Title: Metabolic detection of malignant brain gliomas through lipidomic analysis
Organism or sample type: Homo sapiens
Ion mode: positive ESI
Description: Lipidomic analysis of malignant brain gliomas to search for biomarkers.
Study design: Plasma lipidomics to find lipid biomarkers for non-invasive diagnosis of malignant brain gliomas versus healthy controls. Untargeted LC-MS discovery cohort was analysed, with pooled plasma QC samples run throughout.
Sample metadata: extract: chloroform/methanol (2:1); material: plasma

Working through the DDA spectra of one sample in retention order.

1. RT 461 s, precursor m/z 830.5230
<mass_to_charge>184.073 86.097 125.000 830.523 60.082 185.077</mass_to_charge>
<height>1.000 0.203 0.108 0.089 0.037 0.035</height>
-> Not annotated.

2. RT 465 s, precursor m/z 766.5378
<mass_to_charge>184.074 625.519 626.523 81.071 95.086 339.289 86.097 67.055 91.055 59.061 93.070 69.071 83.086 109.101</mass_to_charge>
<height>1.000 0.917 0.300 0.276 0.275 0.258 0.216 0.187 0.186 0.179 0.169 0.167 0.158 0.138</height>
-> The ion is C43H77NO8P+. Class: Glycerophospholipids. Confidence 0.98.
Annotated peaks: 67.055 C5H7+ | 69.071 C5H9+ | 81.071 C6H9+ | 83.086 C6H11+ | 86.097 C5H12N+ | 91.055 C7H7+ | 93.070 C7H9+ | 95.086 C7H11+ | 109.101 C8H13+ | 339.289 C21H39O3+

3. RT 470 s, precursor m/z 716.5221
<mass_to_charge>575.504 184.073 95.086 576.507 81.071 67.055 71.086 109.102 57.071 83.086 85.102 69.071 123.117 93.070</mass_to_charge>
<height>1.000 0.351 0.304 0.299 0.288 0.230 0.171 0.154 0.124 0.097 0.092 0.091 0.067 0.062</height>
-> The ion is C39H75NO8P+. Class: Glycerophospholipids. Confidence 0.99.
Annotated peaks: 57.071 C4H9+ | 67.055 C5H7+ | 69.071 C5H9+ | 71.086 C5H11+ | 81.071 C6H9+ | 83.086 C6H11+ | 85.102 C6H13+ | 93.070 C7H9+ | 95.086 C7H11+ | 109.102 C8H13+ | 123.117 C9H15+ | 575.504 C37H67O4+

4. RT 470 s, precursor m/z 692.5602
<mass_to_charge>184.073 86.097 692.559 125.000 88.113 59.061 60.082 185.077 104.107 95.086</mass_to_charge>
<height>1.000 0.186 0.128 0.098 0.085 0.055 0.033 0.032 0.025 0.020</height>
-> Lipid: PC O-30:0 (C38H78NO7P, [M+H]+).
Annotated peaks: 86.097 C5H12N+ | 88.113 C5H14N+ | 125.000 C2H6O4P+ | 692.559 precursor

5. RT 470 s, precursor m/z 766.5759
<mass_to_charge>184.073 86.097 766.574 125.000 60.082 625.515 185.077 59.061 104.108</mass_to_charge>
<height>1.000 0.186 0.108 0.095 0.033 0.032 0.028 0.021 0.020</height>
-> ether phosphatidylcholine; PC O-36:5; C44H80NO7P; [M+H]+.
Annotated peaks: 86.097 C5H12N+ | 125.000 C2H6O4P+ | 766.574 precursor

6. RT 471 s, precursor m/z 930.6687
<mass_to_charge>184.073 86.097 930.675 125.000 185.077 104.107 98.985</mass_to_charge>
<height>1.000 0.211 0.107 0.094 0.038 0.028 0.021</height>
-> Not annotated.

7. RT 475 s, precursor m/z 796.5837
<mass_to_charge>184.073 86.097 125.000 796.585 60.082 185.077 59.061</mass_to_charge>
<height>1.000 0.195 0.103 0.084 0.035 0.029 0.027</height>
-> The ion is C45H83NO8P+. Class: Glycerophospholipids. Confidence 0.94.
Annotated peaks: 86.097 C5H12N+ | 125.000 C2H6O4P+ | 796.585 precursor

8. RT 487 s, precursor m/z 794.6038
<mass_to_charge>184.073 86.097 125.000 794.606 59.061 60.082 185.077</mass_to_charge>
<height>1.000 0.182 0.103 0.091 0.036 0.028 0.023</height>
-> ether phosphatidylcholine; PC O-38:5; C46H84NO7P; [M+H]+.
Annotated peaks: 86.097 C5H12N+ | 125.000 C2H6O4P+ | 794.606 precursor

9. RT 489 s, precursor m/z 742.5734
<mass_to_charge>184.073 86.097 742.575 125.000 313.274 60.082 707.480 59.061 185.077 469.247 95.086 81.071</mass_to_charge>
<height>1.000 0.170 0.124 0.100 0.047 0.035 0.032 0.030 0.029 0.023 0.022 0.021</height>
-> Lipid: PC O-34:3 (C42H80NO7P, [M+H]+).
Annotated peaks: 86.097 C5H12N+ | 125.000 C2H6O4P+ | 313.274 C19H37O3+ | 742.575 precursor

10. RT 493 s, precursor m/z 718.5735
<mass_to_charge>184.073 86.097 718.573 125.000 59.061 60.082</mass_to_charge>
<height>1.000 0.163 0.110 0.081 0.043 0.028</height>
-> ether phosphatidylcholine; PC O-32:1; C40H80NO7P; [M+H]+.
Annotated peaks: 86.097 C5H12N+ | 125.000 C2H6O4P+ | 718.573 precursor

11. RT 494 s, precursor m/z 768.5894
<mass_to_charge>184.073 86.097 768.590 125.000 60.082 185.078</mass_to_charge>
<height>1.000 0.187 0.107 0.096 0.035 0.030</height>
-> [M+H]+ of PC O-36:4, C44H82NO7P (rule-based lipid annotation).
Annotated peaks: 86.097 C5H12N+ | 125.000 C2H6O4P+ | 768.590 precursor

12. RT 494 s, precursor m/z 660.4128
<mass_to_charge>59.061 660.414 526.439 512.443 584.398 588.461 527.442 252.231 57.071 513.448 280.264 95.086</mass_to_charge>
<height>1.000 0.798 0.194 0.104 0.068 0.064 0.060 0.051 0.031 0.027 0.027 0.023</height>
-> No confident match or formula.

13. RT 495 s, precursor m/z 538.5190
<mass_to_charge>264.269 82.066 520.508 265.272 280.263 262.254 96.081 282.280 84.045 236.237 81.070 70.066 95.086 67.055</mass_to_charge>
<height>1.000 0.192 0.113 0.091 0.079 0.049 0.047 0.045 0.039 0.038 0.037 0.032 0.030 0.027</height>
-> Level 3: Cer 18:1;O2/16:0 | C34H67NO3 | [M+H]+. Double-bond positions are not determined.
Annotated peaks: 82.066 C5H8N+ | 96.081 C6H10N+ | 262.254 C18H32N+ | 264.269 C18H34N+ | 280.263 C18H34NO+ | 282.280 C18H36NO+ | 520.508 C34H66NO2+

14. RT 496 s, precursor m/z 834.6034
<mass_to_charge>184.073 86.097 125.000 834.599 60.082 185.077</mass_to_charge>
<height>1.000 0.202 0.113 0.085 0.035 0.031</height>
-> phosphatidylcholine; PC 40:6; C48H84NO8P; [M+H]+.
Annotated peaks: 86.097 C5H12N+ | 125.000 C2H6O4P+ | 834.599 precursor

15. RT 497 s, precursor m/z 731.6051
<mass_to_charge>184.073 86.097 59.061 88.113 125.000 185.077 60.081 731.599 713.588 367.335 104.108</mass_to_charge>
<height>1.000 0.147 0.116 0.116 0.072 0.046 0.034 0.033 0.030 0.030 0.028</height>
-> Level 3: SM 36:1;O2 | C41H83N2O6P | [M+H]+.
Annotated peaks: 59.061 C2H7N2+ | 86.097 C5H12N+ | 88.113 C5H14N+ | 125.000 C2H6O4P+

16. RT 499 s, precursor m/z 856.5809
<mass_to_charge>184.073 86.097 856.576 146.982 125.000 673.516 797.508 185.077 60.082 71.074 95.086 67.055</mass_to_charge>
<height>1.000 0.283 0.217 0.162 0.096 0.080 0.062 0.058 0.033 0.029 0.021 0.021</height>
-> [M+H]+ of PC 42:9, C50H82NO8P. Confidence 0.95.
Annotated peaks: 86.097 C5H12N+ | 125.000 C2H6O4P+

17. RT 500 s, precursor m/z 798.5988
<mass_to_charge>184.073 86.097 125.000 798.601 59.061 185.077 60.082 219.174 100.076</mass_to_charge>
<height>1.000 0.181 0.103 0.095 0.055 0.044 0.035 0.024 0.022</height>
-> The ion is C45H85NO8P+. Class: Glycerophospholipids. Confidence 0.99.
Annotated peaks: 86.097 C5H12N+ | 125.000 C2H6O4P+ | 798.601 precursor

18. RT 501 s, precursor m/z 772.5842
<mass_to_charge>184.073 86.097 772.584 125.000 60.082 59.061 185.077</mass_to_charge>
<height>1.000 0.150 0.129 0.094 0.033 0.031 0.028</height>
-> The ion is C43H83NO8P+. Class: Glycerophospholipids. Confidence 0.99.
Annotated peaks: 86.097 C5H12N+ | 125.000 C2H6O4P+ | 772.584 precursor

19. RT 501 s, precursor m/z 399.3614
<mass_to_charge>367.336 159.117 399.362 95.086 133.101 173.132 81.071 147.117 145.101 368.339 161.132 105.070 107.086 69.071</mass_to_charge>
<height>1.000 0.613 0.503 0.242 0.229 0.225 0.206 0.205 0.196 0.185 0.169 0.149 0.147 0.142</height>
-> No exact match. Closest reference: 7alpha-Hydroxycholesterol, CC(C)CCCC(C)C1CCC2C3C(O)C=C4CC(O)CCC4(C)C3CCC12C ([M+H-H2O]+ 385.3465), shifted by +14.0157 (+CH2). (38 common, 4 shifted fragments) Ion formula C28H47O+. Most simply one more CH2 (methylated form or homolog), position undetermined.
Annotated peaks: 69.071 C5H9+ | 81.071 C6H9+ | 95.086 C7H11+ | 105.070 C8H9+ | 107.086 C8H11+ | 133.101 C10H13+ | 145.101 C11H13+ | 147.117 C11H15+ | 159.117 C12H15+ | 161.132 C12H17+ | 173.132 C13H17+ | 367.336 C27H43+ | 399.362 precursor

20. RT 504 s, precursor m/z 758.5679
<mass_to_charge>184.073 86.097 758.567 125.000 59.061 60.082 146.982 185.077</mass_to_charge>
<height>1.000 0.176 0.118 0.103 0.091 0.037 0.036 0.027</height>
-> [M+H]+ of PC 34:2, C42H80NO8P. Confidence 0.98.
Annotated peaks: 86.097 C5H12N+ | 125.000 C2H6O4P+ | 758.567 precursor
